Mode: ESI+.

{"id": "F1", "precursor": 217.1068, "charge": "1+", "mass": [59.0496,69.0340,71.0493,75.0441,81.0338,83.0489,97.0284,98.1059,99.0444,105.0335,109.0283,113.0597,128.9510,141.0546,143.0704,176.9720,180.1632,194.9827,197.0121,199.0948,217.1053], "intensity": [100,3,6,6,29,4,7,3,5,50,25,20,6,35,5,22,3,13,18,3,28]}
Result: Composition C10H17O5+; not identified further. Observed at 342 s.
Peak assignments: 59.0496 = C3H7O+; 71.0493 = C4H7O+; 75.0441 = C3H7O2+; 81.0338 = C5H5O+; 83.0489 = C5H7O+; 97.0284 = C5H5O2+; 99.0444 = C5H7O2+; 105.0335 = C7H5O+; 109.0283 = C6H5O2+; 113.0597 = C6H9O2+; 141.0546 = C7H9O3+; 143.0704 = C7H11O3+; 217.1053 = C10H17O5+ precursor

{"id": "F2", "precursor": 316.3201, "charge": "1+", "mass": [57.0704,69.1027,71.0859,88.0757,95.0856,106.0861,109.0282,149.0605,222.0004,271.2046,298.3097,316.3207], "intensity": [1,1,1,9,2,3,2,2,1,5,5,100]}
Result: Composition C19H42NO2+; not identified further. Observed at 352 s.
Peak assignments: 57.0704 = C4H9+; 71.0859 = C5H11+; 95.0856 = C7H11+; 298.3097 = C19H40NO+; 316.3207 = C19H42NO2+ precursor

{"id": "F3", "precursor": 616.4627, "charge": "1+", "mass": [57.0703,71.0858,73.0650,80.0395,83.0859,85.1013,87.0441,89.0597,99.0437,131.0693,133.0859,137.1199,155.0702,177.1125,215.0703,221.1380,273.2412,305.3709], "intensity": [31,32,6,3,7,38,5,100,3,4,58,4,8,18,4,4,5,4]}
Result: Ion C30H66NO11+, likely [M+NH4]+ of C30H62O11; structure open. Observed at 354 s.
Possible structures for C30H62O11 [M+NH4]+ (probability): CCCCCCCCCCOCCOCCOCCOCCOCCOCCOCCOCCOCCOCCO (46%); other (54%)
Peak assignments: 57.0703 = C4H9+; 71.0858 = C5H11+; 73.0650 = C4H9O+; 83.0859 = C6H11+; 85.1013 = C6H13+; 87.0441 = C4H7O2+; 89.0597 = C4H9O2+; 133.0859 = C6H13O3+; 155.0702 = C8H11O3+; 177.1125 = C8H17O4+; 273.2412 = C16H33O3+

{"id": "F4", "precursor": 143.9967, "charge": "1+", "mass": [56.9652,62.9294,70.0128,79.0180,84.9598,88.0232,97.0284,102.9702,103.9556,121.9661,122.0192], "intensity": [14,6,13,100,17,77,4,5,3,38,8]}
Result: Not annotated. Observed at 364 s.

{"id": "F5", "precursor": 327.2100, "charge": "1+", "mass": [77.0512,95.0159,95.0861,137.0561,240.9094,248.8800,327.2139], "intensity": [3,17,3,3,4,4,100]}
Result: Unknown. Observed at 367 s.

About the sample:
Species: Homo sapiens
Instrument: Q Exactive
Study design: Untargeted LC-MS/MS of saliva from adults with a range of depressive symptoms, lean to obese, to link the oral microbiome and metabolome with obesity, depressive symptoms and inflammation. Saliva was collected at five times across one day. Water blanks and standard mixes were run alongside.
Material: saliva
Extract: 80% methanol
Time: 16:00 h
Title: SEED - Saliva Dataset
